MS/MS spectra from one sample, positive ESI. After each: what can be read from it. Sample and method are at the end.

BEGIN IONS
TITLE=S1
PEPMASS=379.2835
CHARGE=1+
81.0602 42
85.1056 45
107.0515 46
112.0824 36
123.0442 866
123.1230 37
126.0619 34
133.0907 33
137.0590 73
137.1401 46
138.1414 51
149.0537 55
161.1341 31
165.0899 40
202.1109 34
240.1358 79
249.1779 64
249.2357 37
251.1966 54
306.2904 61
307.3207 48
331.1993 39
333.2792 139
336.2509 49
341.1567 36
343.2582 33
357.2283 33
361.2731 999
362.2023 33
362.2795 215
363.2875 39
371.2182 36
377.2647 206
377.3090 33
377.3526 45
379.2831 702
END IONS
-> Composition C23H39O4+; not identified further. Estimated probability 1.00. It comes off at 8.5 min.
Peak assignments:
379.2831 = C23H39O4+ (precursor)
361.2731 = C23H37O3+ (loss of H2O)
333.2792 = C22H37O2+ (loss of CH2O2)
165.0899 = C10H13O2+
137.0590 = C8H9O2+
123.0442 = C7H7O2+

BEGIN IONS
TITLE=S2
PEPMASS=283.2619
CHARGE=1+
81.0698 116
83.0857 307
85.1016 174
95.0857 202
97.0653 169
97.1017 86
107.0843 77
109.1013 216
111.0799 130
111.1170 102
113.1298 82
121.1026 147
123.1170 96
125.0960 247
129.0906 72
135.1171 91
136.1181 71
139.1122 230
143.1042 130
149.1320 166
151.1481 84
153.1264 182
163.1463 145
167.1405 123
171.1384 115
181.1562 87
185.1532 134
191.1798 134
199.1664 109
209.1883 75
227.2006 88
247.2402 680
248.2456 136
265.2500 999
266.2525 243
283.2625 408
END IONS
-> Composition C18H35O2+; not identified further. May be an in-source fragment. Estimated probability 1.00. It comes off at 8.5 min.
Peak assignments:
283.2625 = C18H35O2+ (precursor)
265.2500 = C18H33O+ (loss of H2O)
247.2402 = C18H31+ (loss of 2 H2O)
227.2006 = C14H27O2+ (loss of C4H8)
209.1883 = C14H25O+ (loss of C4H10O)
185.1532 = C11H21O2+ (loss of C7H14)
171.1384 = C10H19O2+ (loss of C8H16)
153.1264 = C10H17O+ (loss of C8H18O)
151.1481 = C11H19+ (loss of C7H16O2)
149.1320 = C11H17+ (loss of C7H18O2)
139.1122 = C9H15O+ (loss of C9H20O)
135.1171 = C10H15+ (loss of C8H20O2)
129.0906 = C7H13O2+ (loss of C11H22)
125.0960 = C8H13O+ (loss of C10H22O)
123.1170 = C9H15+ (loss of C9H20O2)
111.1170 = C8H15+ (loss of C10H20O2)
111.0799 = C7H11O+ (loss of C11H24O)
109.1013 = C8H13+ (loss of C10H22O2)
107.0843 = C8H11+ (loss of C10H24O2)
97.1017 = C7H13+ (loss of C11H22O2)
97.0653 = C6H9O+ (loss of C12H26O)
95.0857 = C7H11+ (loss of C11H24O2)
85.1016 = C6H13+ (loss of C12H22O2)
83.0857 = C6H11+
81.0698 = C6H9+

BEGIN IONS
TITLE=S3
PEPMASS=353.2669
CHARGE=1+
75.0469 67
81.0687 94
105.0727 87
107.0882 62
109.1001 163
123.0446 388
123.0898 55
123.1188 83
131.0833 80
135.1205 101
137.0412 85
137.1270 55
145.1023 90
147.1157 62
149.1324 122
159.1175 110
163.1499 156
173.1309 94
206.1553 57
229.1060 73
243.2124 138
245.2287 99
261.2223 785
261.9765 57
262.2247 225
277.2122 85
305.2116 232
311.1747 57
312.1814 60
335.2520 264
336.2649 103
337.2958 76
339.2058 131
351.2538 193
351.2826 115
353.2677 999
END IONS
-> Composition C21H37O4+; not identified further. Estimated probability 0.99. It comes off at 8.5 min.
Peak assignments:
353.2677 = C21H37O4+ (precursor)
305.2116 = C19H29O3+ (loss of C2H8O)
261.2223 = C18H29O+ (loss of C3H8O3)
173.1309 = C13H17+ (loss of C8H20O4)
159.1175 = C12H15+ (loss of C9H22O4)
149.1324 = C11H17+
147.1157 = C11H15+
123.0446 = C7H7O2+
109.1001 = C8H13+
81.0687 = C6H9+

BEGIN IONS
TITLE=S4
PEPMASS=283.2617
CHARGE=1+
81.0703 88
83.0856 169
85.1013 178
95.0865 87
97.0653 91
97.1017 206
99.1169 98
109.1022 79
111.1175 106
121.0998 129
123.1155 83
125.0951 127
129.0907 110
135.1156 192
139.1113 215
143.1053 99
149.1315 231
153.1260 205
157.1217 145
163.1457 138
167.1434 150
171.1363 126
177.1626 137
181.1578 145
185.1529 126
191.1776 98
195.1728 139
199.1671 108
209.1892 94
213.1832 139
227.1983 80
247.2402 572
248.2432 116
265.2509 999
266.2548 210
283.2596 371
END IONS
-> Composition C18H35O2+; not identified further. Estimated probability 1.00. It comes off at 8.5 min.
Peak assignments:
283.2596 = C18H35O2+ (precursor)
265.2509 = C18H33O+ (loss of H2O)
247.2402 = C18H31+ (loss of 2 H2O)
227.1983 = C14H27O2+ (loss of C4H8)
213.1832 = C13H25O2+ (loss of C5H10)
209.1892 = C14H25O+ (loss of C4H10O)
199.1671 = C12H23O2+ (loss of C6H12)
195.1728 = C13H23O+ (loss of C5H12O)
185.1529 = C11H21O2+ (loss of C7H14)
181.1578 = C12H21O+ (loss of C6H14O)
171.1363 = C10H19O2+ (loss of C8H16)
167.1434 = C11H19O+ (loss of C7H16O)
157.1217 = C9H17O2+ (loss of C9H18)
153.1260 = C10H17O+ (loss of C8H18O)
149.1315 = C11H17+ (loss of C7H18O2)
143.1053 = C8H15O2+ (loss of C10H20)
139.1113 = C9H15O+ (loss of C9H20O)
135.1156 = C10H15+ (loss of C8H20O2)
129.0907 = C7H13O2+ (loss of C11H22)
125.0951 = C8H13O+ (loss of C10H22O)
123.1155 = C9H15+ (loss of C9H20O2)
121.0998 = C9H13+ (loss of C9H22O2)
111.1175 = C8H15+ (loss of C10H20O2)
109.1022 = C8H13+ (loss of C10H22O2)
99.1169 = C7H15+ (loss of C11H20O2)
97.1017 = C7H13+ (loss of C11H22O2)
97.0653 = C6H9O+ (loss of C12H26O)
95.0865 = C7H11+ (loss of C11H24O2)
85.1013 = C6H13+ (loss of C12H22O2)
83.0856 = C6H11+
81.0703 = C6H9+

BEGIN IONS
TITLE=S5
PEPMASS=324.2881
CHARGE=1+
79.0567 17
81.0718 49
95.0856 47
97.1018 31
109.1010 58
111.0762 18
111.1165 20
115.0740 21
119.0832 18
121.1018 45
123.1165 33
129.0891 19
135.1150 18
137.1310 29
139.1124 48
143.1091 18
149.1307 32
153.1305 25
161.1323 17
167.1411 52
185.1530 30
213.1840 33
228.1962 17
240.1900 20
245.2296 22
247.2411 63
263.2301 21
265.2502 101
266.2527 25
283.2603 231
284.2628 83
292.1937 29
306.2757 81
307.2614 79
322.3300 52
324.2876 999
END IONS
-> Composition C20H38NO2+; not identified further. Estimated probability 0.98. It comes off at 8.5 min.
Peak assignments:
324.2876 = C20H38NO2+ (precursor)
307.2614 = C20H35O2+ (loss of NH3)
306.2757 = C20H36NO+ (loss of H2O)
283.2603 = C18H35O2+ (loss of C2H3N)
265.2502 = C18H33O+ (loss of C2H5NO)
247.2411 = C18H31+ (loss of C2H7NO2)
228.1962 = C13H26NO2+ (loss of C7H12)
213.1840 = C13H25O2+ (loss of C7H13N)
185.1530 = C11H21O2+ (loss of C9H17N)
167.1411 = C11H19O+ (loss of C9H19NO)
161.1323 = C12H17+ (loss of C8H21NO2)
149.1307 = C11H17+ (loss of C9H21NO2)
139.1124 = C9H15O+ (loss of C11H23NO)
137.1310 = C10H17+ (loss of C10H21NO2)
135.1150 = C10H15+ (loss of C10H23NO2)
129.0891 = C7H13O2+ (loss of C13H25N)
123.1165 = C9H15+
121.1018 = C9H13+
115.0740 = C6H11O2+
111.1165 = C8H15+
109.1010 = C8H13+
97.1018 = C7H13+
95.0856 = C7H11+

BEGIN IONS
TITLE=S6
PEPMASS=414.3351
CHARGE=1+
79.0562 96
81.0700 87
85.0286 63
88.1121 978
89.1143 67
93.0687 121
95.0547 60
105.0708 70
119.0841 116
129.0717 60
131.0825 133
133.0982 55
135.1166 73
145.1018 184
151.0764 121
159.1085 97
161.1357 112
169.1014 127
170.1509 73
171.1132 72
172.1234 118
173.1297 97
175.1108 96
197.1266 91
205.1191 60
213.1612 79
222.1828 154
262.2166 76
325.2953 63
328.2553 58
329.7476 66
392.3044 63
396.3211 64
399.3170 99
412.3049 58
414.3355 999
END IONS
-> Composition C27H44NO2+; not identified further. Estimated probability 0.92. It comes off at 8.7 min.
Possible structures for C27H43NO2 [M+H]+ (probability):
Rubijervine, CC1CCC2C(C)C3C(CC4C5CC=C6CC(O)CCC6(C)C5CC(O)C43C)N2C1: 24%
Solasodine, CC1CCC2(NC1)OC1CC3C4CC=C5CC(O)CCC5(C)C4CCC3(C)C1C2C: 10%
CC1CCC2(NC1)OC1CC3C4CC=C5CC(O)CCC5(C)C4CCC3C1(C)C2C: 6%
other: 60%
Peak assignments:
414.3355 = C27H44NO2+ (precursor)
396.3211 = C27H42NO+ (loss of H2O)
262.2166 = C17H28NO+ (loss of C10H16O)
222.1828 = C14H24NO+ (loss of C13H20O)
213.1612 = C16H21+
175.1108 = C12H15O+
169.1014 = C13H13+
145.1018 = C11H13+
135.1166 = C10H15+
119.0841 = C9H11+
105.0708 = C8H9+
93.0687 = C7H9+
88.1121 = C5H14N+
85.0286 = C4H5O2+
81.0700 = C6H9+

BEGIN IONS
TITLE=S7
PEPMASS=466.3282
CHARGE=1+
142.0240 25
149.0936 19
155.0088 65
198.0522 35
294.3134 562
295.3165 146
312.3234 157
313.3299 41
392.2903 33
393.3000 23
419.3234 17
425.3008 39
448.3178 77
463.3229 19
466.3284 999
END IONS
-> Likely formula C23H48NO6P ([M+H]+, ion C23H49NO6P+). Estimated probability 0.95. It comes off at 8.7 min.
Possible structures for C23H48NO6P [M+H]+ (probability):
CCCCCCCCC=CCCCCCCCCNCCOP(=O)(O)OCC(O)CO (in silico): 9%
other: 91%
Peak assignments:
466.3284 = C23H49NO6P+ (precursor)
448.3178 = C23H47NO5P+ (loss of H2O)
425.3008 = C21H46O6P+ (loss of C2H3N)
392.2903 = C20H43NO4P+ (loss of C3H6O2)
312.3234 = C20H42NO+ (loss of C3H7O5P)
294.3134 = C20H40N+ (loss of C3H9O6P)
198.0522 = C5H13NO5P+
155.0088 = C3H8O5P+

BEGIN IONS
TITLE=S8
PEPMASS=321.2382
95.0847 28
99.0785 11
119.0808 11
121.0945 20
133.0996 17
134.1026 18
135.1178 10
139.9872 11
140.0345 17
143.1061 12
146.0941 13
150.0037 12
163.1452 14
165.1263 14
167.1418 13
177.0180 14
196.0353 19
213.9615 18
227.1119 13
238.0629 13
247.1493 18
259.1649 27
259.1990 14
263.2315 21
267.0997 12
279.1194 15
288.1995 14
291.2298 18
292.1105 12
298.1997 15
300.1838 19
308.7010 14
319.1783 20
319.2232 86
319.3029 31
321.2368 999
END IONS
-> Not annotated. It comes off at 8.8 min.

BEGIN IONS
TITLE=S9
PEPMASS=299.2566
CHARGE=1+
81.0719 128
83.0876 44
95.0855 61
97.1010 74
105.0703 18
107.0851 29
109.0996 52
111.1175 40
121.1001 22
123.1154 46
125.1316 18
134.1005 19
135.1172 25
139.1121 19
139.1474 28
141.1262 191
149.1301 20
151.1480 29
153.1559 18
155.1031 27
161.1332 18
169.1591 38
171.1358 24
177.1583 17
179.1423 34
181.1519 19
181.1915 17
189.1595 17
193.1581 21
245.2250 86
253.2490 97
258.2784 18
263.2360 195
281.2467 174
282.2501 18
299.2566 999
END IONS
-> Composition C18H35O3+; not identified further. Estimated probability 1.00. It comes off at 8.8 min.
Peak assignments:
299.2566 = C18H35O3+ (precursor)
281.2467 = C18H33O2+ (loss of H2O)
263.2360 = C18H31O+ (loss of 2 H2O)
245.2250 = C18H29+ (loss of 3 H2O)
171.1358 = C10H19O2+ (loss of C8H16O)
169.1591 = C11H21O+ (loss of C7H14O2)
161.1332 = C12H17+ (loss of C6H18O3)
151.1480 = C11H19+ (loss of C7H16O3)
141.1262 = C9H17O+ (loss of C9H18O2)
139.1474 = C10H19+ (loss of C8H16O3)
139.1121 = C9H15O+ (loss of C9H20O2)
135.1172 = C10H15+ (loss of C8H20O3)
125.1316 = C9H17+ (loss of C9H18O3)
123.1154 = C9H15+ (loss of C9H20O3)
121.1001 = C9H13+ (loss of C9H22O3)
111.1175 = C8H15+ (loss of C10H20O3)
109.0996 = C8H13+ (loss of C10H22O3)
107.0851 = C8H11+ (loss of C10H24O3)
105.0703 = C8H9+ (loss of C10H26O3)
97.1010 = C7H13+
95.0855 = C7H11+

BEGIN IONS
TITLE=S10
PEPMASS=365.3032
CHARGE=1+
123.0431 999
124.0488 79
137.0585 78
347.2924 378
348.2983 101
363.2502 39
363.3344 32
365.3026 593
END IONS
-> Likely formula C23H40O3 ([M+H]+, ion C23H41O3+). Estimated probability 0.96. It comes off at 8.9 min.
Possible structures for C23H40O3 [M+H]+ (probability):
5-[(2R)-2-hydroxyheptadecyl]benzene-1,3-diol, CCCCCCCCCCCCCCCC(O)Cc1cc(O)cc(O)c1: 4%
Hansfordiol A, CC(O)CCCCCCCCCCCCCCCc1cc(O)cc(O)c1: 3%
Hansfordiol C, CCC(O)CCCCCCCCCCCCCCc1cc(O)cc(O)c1: 3%
other: 90%
Peak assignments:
365.3026 = C23H41O3+ (precursor)
347.2924 = C23H39O2+ (loss of H2O)
137.0585 = C8H9O2+
123.0431 = C7H7O2+

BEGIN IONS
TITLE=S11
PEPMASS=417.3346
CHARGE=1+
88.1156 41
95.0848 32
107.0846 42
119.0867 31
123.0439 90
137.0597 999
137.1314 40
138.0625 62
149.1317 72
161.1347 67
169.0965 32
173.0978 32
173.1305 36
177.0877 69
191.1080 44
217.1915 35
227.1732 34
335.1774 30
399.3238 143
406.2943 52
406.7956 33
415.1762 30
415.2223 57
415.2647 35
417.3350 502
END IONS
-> Composition C27H45O3+; not identified further. Estimated probability 0.96. It comes off at 8.9 min.
Peak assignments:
417.3350 = C27H45O3+ (precursor)
399.3238 = C27H43O2+ (loss of H2O)
149.1317 = C11H17+
137.0597 = C8H9O2+
123.0439 = C7H7O2+
107.0846 = C8H11+

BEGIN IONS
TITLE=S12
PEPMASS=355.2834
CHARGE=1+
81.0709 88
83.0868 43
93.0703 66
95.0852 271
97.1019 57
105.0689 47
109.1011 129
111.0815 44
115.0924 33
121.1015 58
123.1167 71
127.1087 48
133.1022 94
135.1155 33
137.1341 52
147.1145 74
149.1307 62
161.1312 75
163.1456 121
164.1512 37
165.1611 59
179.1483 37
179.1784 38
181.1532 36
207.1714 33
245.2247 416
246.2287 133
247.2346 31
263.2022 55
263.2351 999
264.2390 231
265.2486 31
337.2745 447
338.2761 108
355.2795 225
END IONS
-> Tentative: MG 18:2 (C21H38O4, [M+H]+). Double-bond position and branching are not determined. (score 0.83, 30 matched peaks). It comes off at 9.1 min.
Peak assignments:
355.2795 = C21H39O4+ (precursor)
337.2745 = C21H37O3+ (loss of H2O)
263.2351 = C18H31O+ (loss of C3H8O3)
245.2247 = C18H29+ (loss of C3H10O4)
179.1784 = C13H23+ (loss of C8H16O4)
161.1312 = C12H17+ (loss of C9H22O4)
149.1307 = C11H17+
135.1155 = C10H15+
123.1167 = C9H15+
121.1015 = C9H13+
111.0815 = C7H11O+
109.1011 = C8H13+
105.0689 = C8H9+
97.1019 = C7H13+
95.0852 = C7H11+
93.0703 = C7H9+
81.0709 = C6H9+

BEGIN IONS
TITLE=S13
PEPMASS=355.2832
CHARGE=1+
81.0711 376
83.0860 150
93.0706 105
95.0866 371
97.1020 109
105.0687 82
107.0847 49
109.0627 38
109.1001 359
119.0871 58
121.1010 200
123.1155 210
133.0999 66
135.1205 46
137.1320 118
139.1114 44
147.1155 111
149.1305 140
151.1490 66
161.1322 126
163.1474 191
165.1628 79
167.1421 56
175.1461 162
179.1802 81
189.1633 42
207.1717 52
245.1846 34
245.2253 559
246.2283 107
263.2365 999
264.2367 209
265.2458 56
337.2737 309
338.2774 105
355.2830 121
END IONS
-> C21H38O4, seen as [M+H]+: MG 18:2. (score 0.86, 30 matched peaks). It comes off at 9.1 min.
Peak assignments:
355.2830 = C21H39O4+ (precursor)
337.2737 = C21H37O3+ (loss of H2O)
263.2365 = C18H31O+ (loss of C3H8O3)
245.2253 = C18H29+ (loss of C3H10O4)
189.1633 = C14H21+ (loss of C7H18O4)
179.1802 = C13H23+ (loss of C8H16O4)
175.1461 = C13H19+ (loss of C8H20O4)
165.1628 = C12H21+ (loss of C9H18O4)
163.1474 = C12H19+ (loss of C9H20O4)
161.1322 = C12H17+ (loss of C9H22O4)
151.1490 = C11H19+
149.1305 = C11H17+
147.1155 = C11H15+
137.1320 = C10H17+
133.0999 = C10H13+
123.1155 = C9H15+
121.1010 = C9H13+
109.1001 = C8H13+
107.0847 = C8H11+
105.0687 = C8H9+
97.1020 = C7H13+
95.0866 = C7H11+
93.0706 = C7H9+
83.0860 = C6H11+

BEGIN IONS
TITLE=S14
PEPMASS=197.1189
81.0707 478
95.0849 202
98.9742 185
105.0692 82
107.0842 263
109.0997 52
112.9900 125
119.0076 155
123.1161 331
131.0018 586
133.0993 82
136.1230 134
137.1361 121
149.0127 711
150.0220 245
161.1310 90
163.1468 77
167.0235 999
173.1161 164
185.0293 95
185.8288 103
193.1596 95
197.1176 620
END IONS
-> Not annotated. It comes off at 9.2 min.

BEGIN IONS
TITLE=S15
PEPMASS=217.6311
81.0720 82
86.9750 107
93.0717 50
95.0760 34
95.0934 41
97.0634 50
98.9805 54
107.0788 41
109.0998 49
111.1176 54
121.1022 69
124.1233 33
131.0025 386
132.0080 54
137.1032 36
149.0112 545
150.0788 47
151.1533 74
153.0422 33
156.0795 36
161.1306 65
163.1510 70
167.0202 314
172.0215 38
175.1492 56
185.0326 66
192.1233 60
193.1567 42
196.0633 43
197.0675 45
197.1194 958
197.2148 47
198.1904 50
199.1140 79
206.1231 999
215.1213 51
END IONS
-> Unknown. It comes off at 9.2 min.

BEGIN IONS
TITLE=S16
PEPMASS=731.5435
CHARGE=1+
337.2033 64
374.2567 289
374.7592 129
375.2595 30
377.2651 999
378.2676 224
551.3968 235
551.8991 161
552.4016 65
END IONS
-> Composition C42H76NaO8+; not identified further. Estimated probability 0.99. It comes off at 9.2 min.
Peak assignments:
551.3968 = C32H55O7+ (loss of C10H21NaO)

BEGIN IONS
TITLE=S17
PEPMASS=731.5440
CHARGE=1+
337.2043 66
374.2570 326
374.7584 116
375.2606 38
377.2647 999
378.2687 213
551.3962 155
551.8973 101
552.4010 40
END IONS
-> Composition C42H76NaO8+; not identified further. Estimated probability 0.99. It comes off at 9.2 min.
Peak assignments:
551.3962 = C32H55O7+ (loss of C10H21NaO)

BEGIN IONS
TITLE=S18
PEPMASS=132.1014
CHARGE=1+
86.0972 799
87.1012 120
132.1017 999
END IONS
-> Likely formula C6H13NO2 ([M+H]+, ion C6H14NO2+). Estimated probability 0.99. It comes off at 9.3 min.
Possible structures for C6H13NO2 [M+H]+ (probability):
2-(propylamino)propanoic acid, CCCNC(C)C(=O)O: 7%
Leucine, CC(C)CC(N)C(=O)O: 7%
other: 86%
Peak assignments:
132.1017 = C6H14NO2+ (precursor)
86.0972 = C5H12N+ (loss of CH2O2)

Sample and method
Sample origin: Mus musculus
Mass spectrometer: maXis
Study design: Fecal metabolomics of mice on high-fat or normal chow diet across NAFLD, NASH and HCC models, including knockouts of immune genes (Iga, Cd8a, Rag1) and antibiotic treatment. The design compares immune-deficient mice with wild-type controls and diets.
Treatment: normal chow diet
Material: feces
Antibiotics: none
Time: 2 months
Extract: ethanol-water (9:1)
Method: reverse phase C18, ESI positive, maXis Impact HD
Strain: C57Bl/6
Dataset: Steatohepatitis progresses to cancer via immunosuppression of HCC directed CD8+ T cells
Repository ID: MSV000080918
